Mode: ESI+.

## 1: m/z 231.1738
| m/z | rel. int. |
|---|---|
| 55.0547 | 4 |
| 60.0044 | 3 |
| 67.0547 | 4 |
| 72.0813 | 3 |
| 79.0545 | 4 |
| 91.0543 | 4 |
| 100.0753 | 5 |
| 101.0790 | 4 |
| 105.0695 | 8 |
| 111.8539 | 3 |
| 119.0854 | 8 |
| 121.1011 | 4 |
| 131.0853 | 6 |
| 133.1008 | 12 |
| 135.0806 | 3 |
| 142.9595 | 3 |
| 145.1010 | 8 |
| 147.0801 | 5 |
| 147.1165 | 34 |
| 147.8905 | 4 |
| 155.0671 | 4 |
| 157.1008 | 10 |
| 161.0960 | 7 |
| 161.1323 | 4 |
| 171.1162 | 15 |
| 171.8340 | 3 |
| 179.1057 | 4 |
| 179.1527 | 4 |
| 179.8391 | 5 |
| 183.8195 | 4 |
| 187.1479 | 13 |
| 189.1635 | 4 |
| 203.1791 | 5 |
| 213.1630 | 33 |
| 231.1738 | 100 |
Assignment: Composition C16H23O+; not identified further. (p = 1.00). Observed at 846 s.
Peaks:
  55.0547 = C4H7+ (loss of C12H16O)
  67.0547 = C5H7+ (loss of C11H16O)
  79.0545 = C6H7+ (loss of C10H16O)
  91.0543 = C7H7+ (loss of C9H16O)
  105.0695 = C8H9+ (loss of C8H14O)
  119.0854 = C9H11+ (loss of C7H12O)
  121.1011 = C9H13+ (loss of C7H10O)
  131.0853 = C10H11+ (loss of C6H12O)
  133.1008 = C10H13+ (loss of C6H10O)
  135.0806 = C9H11O+ (loss of C7H12)
  145.1010 = C11H13+ (loss of C5H10O)
  147.0801 = C10H11O+ (loss of C6H12)
  147.1165 = C11H15+ (loss of C5H8O)
  157.1008 = C12H13+ (loss of C4H10O)
  161.0960 = C11H13O+ (loss of C5H10)
  161.1323 = C12H17+ (loss of C4H6O)
  171.1162 = C13H15+ (loss of C3H8O)
  187.1479 = C14H19+ (loss of C2H4O)
  189.1635 = C14H21+ (loss of C2H2O)
  203.1791 = C15H23+ (loss of CO)
  213.1630 = C16H21+ (loss of H2O)
  231.1738 = C16H23O+ precursor

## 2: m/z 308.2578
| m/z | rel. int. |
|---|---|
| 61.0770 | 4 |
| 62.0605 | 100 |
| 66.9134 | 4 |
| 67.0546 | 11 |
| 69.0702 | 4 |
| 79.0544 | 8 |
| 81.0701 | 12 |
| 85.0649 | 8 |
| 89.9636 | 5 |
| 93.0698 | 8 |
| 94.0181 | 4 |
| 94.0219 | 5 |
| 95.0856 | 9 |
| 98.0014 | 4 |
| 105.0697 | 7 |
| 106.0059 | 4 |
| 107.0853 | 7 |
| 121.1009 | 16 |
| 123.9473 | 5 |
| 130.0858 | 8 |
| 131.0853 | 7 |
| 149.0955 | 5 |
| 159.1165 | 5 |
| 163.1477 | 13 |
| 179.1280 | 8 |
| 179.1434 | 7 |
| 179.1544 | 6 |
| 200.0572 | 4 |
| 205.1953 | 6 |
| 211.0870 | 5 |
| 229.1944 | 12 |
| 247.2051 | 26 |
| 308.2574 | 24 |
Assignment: NAE 17:3, C19H33NO2, [M+H]+; N-acylethanolamine by its class-specific fragments. The chain is known only by its carbons and double bonds. Observed at 853 s.
Peaks:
  62.0605 = C2H8NO+
  67.0546 = C5H7+
  69.0702 = C5H9+
  79.0544 = C6H7+
  81.0701 = C6H9+
  85.0649 = C5H9O+
  93.0698 = C7H9+
  95.0856 = C7H11+
  105.0697 = C8H9+
  107.0853 = C8H11+
  121.1009 = C9H13+ (loss of C10H21NO2)
  130.0858 = C6H12NO2+ (loss of C13H22)
  131.0853 = C10H11+ (loss of C9H23NO2)
  149.0955 = C10H13O+ (loss of C9H21NO)
  159.1165 = C12H15+ (loss of C7H19NO2)
  163.1477 = C12H19+ (loss of C7H15NO2)
  179.1434 = C12H19O+ (loss of C7H15NO)
  205.1953 = C15H25+ (loss of C4H9NO2)
  229.1944 = C17H25+ (loss of C2H9NO2)
  247.2051 = C17H27O+ (loss of C2H7NO)
  308.2574 = C19H34NO2+ precursor

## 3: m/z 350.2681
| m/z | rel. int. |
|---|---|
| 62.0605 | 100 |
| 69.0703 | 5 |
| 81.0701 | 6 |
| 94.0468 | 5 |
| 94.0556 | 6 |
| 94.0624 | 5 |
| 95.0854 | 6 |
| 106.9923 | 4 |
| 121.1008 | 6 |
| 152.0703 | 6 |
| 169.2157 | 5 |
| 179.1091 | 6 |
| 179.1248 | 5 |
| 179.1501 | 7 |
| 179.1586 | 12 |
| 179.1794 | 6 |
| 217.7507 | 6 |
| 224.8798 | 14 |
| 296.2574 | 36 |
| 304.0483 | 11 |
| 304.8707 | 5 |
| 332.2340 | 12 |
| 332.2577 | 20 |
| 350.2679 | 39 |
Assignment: Composition C21H36NO3+; not identified further. (p = 0.98). Observed at 858 s.
Peaks:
  62.0605 = C2H8NO+
  69.0703 = C5H9+
  81.0701 = C6H9+
  95.0854 = C7H11+
  121.1008 = C9H13+
  152.0703 = C8H10NO2+ (loss of C13H26O)
  179.1794 = C13H23+ (loss of C8H13NO3)
  296.2574 = C18H34NO2+ (loss of C3H2O)
  332.2340 = C21H32O3+•
  332.2577 = C21H34NO2+ (loss of H2O)
  350.2679 = C21H36NO3+ precursor

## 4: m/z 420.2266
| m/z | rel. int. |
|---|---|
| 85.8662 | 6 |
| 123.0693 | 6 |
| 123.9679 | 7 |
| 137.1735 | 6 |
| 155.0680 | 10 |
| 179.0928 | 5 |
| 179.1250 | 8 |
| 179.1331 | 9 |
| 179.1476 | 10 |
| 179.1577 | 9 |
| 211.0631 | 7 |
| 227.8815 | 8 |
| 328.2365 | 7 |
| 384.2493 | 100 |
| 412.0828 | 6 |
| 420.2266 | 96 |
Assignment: Unassigned. Observed at 846 s.

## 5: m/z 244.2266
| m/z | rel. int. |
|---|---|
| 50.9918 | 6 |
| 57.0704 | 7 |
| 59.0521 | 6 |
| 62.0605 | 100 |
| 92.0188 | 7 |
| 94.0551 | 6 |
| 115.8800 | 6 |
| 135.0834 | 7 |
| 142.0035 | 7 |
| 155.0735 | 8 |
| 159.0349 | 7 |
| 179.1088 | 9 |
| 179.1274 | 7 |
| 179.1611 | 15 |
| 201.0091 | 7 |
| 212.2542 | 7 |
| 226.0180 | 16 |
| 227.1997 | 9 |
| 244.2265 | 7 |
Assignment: NAE 12:0, C14H29NO2, [M+H]+; N-acylethanolamine by its class-specific fragments. The spectrum gives chain length, not branching or attachment site. Observed at 858 s.
Peaks:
  57.0704 = C4H9+ (loss of C10H21NO2)
  62.0605 = C2H8NO+ (loss of C12H22O)
  227.1997 = C14H27O2+ (loss of NH3)
  244.2265 = C14H30NO2+ precursor

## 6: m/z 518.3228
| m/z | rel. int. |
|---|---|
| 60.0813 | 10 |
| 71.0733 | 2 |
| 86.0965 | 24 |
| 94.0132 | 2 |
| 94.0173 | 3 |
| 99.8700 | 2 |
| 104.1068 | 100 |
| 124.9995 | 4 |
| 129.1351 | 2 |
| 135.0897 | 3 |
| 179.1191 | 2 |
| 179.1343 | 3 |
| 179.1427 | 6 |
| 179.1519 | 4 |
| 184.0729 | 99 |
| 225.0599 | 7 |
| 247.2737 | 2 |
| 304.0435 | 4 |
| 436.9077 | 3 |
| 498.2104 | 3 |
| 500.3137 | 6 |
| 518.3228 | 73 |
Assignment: [M+H]+ of LPC 18:3, C26H48NO7P (rule-based lipid annotation). Observed at 879 s.
Peaks:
  60.0813 = C3H10N+
  86.0965 = C5H12N+
  104.1068 = C5H14NO+
  179.1427 = C12H19O+
  184.0729 = C5H15NO4P+
  500.3137 = C26H47NO6P+ (loss of H2O)
  518.3228 = C26H49NO7P+ precursor

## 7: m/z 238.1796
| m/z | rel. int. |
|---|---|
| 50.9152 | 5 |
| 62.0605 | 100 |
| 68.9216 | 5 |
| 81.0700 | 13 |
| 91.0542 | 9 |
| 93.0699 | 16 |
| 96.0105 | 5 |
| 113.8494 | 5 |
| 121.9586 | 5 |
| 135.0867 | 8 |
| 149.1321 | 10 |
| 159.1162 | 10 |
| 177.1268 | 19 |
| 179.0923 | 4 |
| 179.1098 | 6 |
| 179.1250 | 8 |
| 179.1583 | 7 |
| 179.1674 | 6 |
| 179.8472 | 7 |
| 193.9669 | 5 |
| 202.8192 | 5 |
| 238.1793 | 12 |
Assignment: NAE 12:3, C14H23NO2, [M+H]+; N-acylethanolamine by its class-specific fragments. Double-bond position and branching are not determined. Observed at 838 s.
Peaks:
  62.0605 = C2H8NO+ (loss of C12H16O)
  81.0700 = C6H9+ (loss of C8H15NO2)
  91.0542 = C7H7+ (loss of C7H17NO2)
  93.0699 = C7H9+ (loss of C7H15NO2)
  149.1321 = C11H17+ (loss of C3H7NO2)
  159.1162 = C12H15+ (loss of C2H9NO2)
  177.1268 = C12H17O+ (loss of C2H7NO)
  238.1793 = C14H24NO2+ precursor

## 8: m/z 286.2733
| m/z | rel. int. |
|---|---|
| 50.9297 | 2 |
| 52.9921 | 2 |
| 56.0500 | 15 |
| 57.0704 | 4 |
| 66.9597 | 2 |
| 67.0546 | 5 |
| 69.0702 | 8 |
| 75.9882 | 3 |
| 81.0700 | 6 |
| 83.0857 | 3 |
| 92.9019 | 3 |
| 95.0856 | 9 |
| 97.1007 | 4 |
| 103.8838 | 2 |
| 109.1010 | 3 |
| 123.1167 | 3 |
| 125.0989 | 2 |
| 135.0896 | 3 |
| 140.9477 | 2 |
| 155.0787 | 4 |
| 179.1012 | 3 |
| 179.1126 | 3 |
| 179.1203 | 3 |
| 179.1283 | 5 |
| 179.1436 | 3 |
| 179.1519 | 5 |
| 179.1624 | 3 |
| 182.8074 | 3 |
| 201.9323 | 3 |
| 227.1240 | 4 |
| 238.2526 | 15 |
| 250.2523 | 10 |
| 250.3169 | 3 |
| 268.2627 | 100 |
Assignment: Ion C17H36NO2+, likely [M+H]+ of C17H35NO2; structure open. Class: Organooxygen compounds. (p = 0.93). Observed at 850 s.
Peaks:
  56.0500 = C3H6N+
  57.0704 = C4H9+
  67.0546 = C5H7+
  69.0702 = C5H9+
  81.0700 = C6H9+
  95.0856 = C7H11+ (loss of C10H25NO2)
  238.2526 = C16H32N+ (loss of CH4O2)
  250.2523 = C17H32N+ (loss of 2 H2O)
  268.2627 = C17H34NO+ (loss of H2O)

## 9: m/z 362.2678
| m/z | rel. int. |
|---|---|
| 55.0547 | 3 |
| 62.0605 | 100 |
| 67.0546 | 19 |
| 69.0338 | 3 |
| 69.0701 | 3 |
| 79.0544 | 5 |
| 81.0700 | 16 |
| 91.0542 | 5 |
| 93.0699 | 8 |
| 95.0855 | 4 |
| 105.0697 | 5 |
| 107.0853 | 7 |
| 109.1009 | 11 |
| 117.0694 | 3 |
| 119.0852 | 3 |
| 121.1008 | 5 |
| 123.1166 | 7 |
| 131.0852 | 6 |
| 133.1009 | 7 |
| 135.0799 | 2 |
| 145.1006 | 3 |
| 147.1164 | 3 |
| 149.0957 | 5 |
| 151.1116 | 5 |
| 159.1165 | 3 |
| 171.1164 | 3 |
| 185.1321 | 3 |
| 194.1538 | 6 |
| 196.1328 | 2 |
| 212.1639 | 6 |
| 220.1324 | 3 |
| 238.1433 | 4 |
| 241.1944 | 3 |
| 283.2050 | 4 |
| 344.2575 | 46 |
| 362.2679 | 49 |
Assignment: Composition C22H36NO3+; not identified further. (p = 1.00). Observed at 856 s.
Peaks:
  62.0605 = C2H8NO+
  67.0546 = C5H7+
  79.0544 = C6H7+
  81.0700 = C6H9+
  91.0542 = C7H7+
  93.0699 = C7H9+
  105.0697 = C8H9+
  107.0853 = C8H11+
  109.1009 = C8H13+
  121.1008 = C9H13+
  123.1166 = C9H15+
  131.0852 = C10H11+
  133.1009 = C10H13+
  149.0957 = C10H13O+
  151.1116 = C10H15O+
  194.1538 = C12H20NO+ (loss of C10H16O2)
  212.1639 = C12H22NO2+ (loss of C10H14O)
  283.2050 = C20H27O+ (loss of C2H9NO2)
  344.2575 = C22H34NO2+ (loss of H2O)
  362.2679 = C22H36NO3+ precursor

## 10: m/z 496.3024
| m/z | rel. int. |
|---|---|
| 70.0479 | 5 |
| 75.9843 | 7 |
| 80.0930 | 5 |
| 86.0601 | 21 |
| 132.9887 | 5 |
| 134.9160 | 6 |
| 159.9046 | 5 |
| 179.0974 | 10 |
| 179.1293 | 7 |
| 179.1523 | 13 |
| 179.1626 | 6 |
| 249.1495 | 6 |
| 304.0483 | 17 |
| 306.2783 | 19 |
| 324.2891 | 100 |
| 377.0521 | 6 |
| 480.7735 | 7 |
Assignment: No annotation. Observed at 839 s.

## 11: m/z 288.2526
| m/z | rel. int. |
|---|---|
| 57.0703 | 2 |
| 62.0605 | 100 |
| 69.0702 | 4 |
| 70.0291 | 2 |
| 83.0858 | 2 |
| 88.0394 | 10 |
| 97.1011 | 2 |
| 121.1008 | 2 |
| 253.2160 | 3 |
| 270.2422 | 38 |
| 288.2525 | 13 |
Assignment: Ion C16H34NO3+, likely [M+H]+ of C16H33NO3; structure open. Class: Organonitrogen compounds. (p = 1.00). Observed at 852 s.
Candidates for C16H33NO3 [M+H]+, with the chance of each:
  17% 3-hydroxy-N-(2-hydroxyethyl)tetradecanamide, CCCCCCCCCCCC(O)CC(=O)NCCO (in silico)
  83% other
Peaks:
  62.0605 = C2H8NO+
  88.0394 = C3H6NO2+
  270.2422 = C16H32NO2+ (loss of H2O)
  288.2525 = C16H34NO3+ precursor

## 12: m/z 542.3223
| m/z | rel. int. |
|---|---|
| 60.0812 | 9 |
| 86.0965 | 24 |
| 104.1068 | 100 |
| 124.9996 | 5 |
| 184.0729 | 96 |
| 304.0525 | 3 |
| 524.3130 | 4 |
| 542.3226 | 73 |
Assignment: Fragments are those of a lysophosphatidylcholine. Mass fits LPC 20:5, C28H48NO7P, as [M+H]+. The chain is known only by its carbons and double bonds. Observed at 879 s.
Peaks:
  60.0812 = C3H10N+
  86.0965 = C5H12N+
  104.1068 = C5H14NO+
  124.9996 = C2H6O4P+
  184.0729 = C5H15NO4P+
  524.3130 = C28H47NO6P+ (loss of H2O)
  542.3226 = C28H49NO7P+ precursor

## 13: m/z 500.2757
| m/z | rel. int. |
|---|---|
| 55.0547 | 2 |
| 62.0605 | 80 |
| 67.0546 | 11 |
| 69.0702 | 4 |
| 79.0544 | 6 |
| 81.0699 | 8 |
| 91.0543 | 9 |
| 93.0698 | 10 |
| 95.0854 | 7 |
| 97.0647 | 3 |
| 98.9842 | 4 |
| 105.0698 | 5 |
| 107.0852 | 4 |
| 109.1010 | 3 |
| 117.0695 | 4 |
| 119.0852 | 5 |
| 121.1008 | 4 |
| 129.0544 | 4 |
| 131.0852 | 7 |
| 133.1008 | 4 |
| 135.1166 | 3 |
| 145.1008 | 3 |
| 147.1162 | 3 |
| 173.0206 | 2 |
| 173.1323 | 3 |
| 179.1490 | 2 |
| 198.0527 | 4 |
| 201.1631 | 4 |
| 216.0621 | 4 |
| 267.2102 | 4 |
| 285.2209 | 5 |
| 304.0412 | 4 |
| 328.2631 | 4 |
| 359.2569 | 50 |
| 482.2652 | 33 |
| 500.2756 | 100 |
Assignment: Level 3: LPE 20:5 | C25H42NO7P | [M+H]+. Observed at 867 s.
Peaks:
  62.0605 = C2H8NO+
  67.0546 = C5H7+
  69.0702 = C5H9+
  79.0544 = C6H7+
  81.0699 = C6H9+
  91.0543 = C7H7+
  93.0698 = C7H9+
  95.0854 = C7H11+
  98.9842 = H4O4P+
  105.0698 = C8H9+
  107.0852 = C8H11+
  117.0695 = C9H9+
  119.0852 = C9H11+
  121.1008 = C9H13+
  129.0544 = C6H9O3+
  131.0852 = C10H11+
  133.1008 = C10H13+
  173.1323 = C13H17+
  198.0527 = C5H13NO5P+
  201.1631 = C15H21+
  216.0621 = C5H15NO6P+
  267.2102 = C20H27+
  285.2209 = C20H29O+
  328.2631 = C22H34NO+ (loss of C3H9O6P)
  359.2569 = C23H35O3+ (loss of C2H8NO4P)
  482.2652 = C25H41NO6P+ (loss of H2O)
  500.2756 = C25H43NO7P+ precursor

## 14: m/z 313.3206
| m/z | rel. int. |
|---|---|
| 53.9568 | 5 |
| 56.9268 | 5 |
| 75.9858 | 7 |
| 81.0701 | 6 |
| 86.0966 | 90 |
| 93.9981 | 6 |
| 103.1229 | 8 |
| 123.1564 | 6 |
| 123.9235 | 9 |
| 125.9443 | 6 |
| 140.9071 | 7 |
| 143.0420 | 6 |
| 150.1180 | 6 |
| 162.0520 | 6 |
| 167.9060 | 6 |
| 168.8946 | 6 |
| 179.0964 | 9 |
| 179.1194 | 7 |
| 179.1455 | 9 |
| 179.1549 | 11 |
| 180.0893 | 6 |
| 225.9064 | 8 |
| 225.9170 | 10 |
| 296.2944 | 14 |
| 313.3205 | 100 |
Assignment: Ion C19H41N2O+, likely [M+H]+ of C19H40N2O; structure open. (p = 0.98). Observed at 865 s.
Peaks:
  81.0701 = C6H9+
  86.0966 = C5H12N+
  103.1229 = C5H15N2+
  296.2944 = C19H38NO+ (loss of NH3)
  313.3205 = C19H41N2O+ precursor

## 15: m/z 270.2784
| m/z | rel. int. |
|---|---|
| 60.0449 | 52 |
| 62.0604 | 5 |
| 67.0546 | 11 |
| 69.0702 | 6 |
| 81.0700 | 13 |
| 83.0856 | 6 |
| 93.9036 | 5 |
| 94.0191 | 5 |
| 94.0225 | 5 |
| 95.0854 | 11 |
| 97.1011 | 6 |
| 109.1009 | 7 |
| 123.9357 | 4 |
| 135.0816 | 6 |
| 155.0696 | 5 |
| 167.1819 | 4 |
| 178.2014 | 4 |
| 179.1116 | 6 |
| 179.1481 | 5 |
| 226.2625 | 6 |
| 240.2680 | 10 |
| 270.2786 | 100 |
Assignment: Ion C17H36NO+, likely [M+H]+ of C17H35NO; structure open. (p = 0.91). Observed at 873 s.
Candidates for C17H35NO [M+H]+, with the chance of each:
  34% 1-deoxymethyl-3-dehydrosphinganine, CCCCCCCCCCCCCCCC(=O)CN
  66% other
Peaks:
  60.0449 = C2H6NO+
  62.0604 = C2H8NO+
  67.0546 = C5H7+
  69.0702 = C5H9+
  81.0700 = C6H9+ (loss of C11H27NO)
  83.0856 = C6H11+ (loss of C11H25NO)
  95.0854 = C7H11+ (loss of C10H25NO)
  97.1011 = C7H13+ (loss of C10H23NO)
  109.1009 = C8H13+ (loss of C9H23NO)
  240.2680 = C16H34N+ (loss of CH2O)
  270.2786 = C17H36NO+ precursor

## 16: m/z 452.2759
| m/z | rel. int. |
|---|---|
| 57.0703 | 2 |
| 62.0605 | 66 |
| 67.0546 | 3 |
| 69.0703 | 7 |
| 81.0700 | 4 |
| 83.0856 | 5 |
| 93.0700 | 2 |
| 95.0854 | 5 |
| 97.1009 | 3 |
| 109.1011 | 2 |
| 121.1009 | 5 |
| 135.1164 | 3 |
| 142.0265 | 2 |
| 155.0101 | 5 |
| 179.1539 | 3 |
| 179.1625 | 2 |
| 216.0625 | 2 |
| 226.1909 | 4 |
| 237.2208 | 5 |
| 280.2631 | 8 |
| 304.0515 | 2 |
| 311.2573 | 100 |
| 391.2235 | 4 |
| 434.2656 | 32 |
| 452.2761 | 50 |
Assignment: Fragments are those of a lysophosphatidylethanolamine. Mass fits LPE 16:1, C21H42NO7P, as [M+H]+. Double-bond position and branching are not determined. Observed at 884 s.
Peaks:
  62.0605 = C2H8NO+
  69.0703 = C5H9+
  81.0700 = C6H9+
  83.0856 = C6H11+
  95.0854 = C7H11+
  121.1009 = C9H13+
  155.0101 = C3H8O5P+
  237.2208 = C16H29O+
  280.2631 = C18H34NO+ (loss of C3H9O6P)
  311.2573 = C19H35O3+ (loss of C2H8NO4P)
  391.2235 = C19H36O6P+ (loss of C2H7NO)
  434.2656 = C21H41NO6P+ (loss of H2O)
  452.2761 = C21H43NO7P+ precursor

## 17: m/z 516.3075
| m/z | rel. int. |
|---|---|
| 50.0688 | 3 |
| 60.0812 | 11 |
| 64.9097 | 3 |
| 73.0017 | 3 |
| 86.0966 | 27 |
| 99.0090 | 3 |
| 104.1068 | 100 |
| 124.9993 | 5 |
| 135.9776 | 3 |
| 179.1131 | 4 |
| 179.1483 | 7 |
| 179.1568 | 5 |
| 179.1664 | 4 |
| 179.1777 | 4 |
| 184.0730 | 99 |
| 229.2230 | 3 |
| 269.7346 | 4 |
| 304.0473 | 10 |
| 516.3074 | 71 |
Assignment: Fragments are those of a lysophosphatidylcholine. Mass fits LPC 18:4, C26H46NO7P, as [M+H]+. Observed at 839 s.
Peaks:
  60.0812 = C3H10N+
  86.0966 = C5H12N+
  104.1068 = C5H14NO+
  124.9993 = C2H6O4P+
  184.0730 = C5H15NO4P+
  516.3074 = C26H47NO7P+ precursor

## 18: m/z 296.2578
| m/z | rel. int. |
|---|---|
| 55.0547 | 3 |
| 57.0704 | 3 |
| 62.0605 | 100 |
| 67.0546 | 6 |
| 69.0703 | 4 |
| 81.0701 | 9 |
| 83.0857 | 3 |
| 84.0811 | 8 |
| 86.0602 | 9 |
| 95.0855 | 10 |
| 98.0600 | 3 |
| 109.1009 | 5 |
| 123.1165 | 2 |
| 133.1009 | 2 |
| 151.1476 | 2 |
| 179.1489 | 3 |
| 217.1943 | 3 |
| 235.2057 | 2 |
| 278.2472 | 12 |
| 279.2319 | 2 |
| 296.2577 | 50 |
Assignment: Level 3: NAE 16:2 | C18H33NO2 | [M+H]+. Observed at 853 s.
Peaks:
  62.0605 = C2H8NO+
  67.0546 = C5H7+
  81.0701 = C6H9+
  84.0811 = C5H10N+
  86.0602 = C4H8NO+
  95.0855 = C7H11+
  109.1009 = C8H13+ (loss of C10H21NO2)
  278.2472 = C18H32NO+ (loss of H2O)
  296.2577 = C18H34NO2+ precursor

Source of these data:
Study design: Untargeted comparative metabolomics of C. elegans wild type and hacl-1 alpha-oxidation mutants, including citronellic acid supplementation and cyclopropane-lipid-deficient bacterial diet. These runs are pooled samples used for MS/MS acquisition.
Method: positive ionization, MS/MS, C18 HPLC-HRMS
Run type: pooled QC
Project: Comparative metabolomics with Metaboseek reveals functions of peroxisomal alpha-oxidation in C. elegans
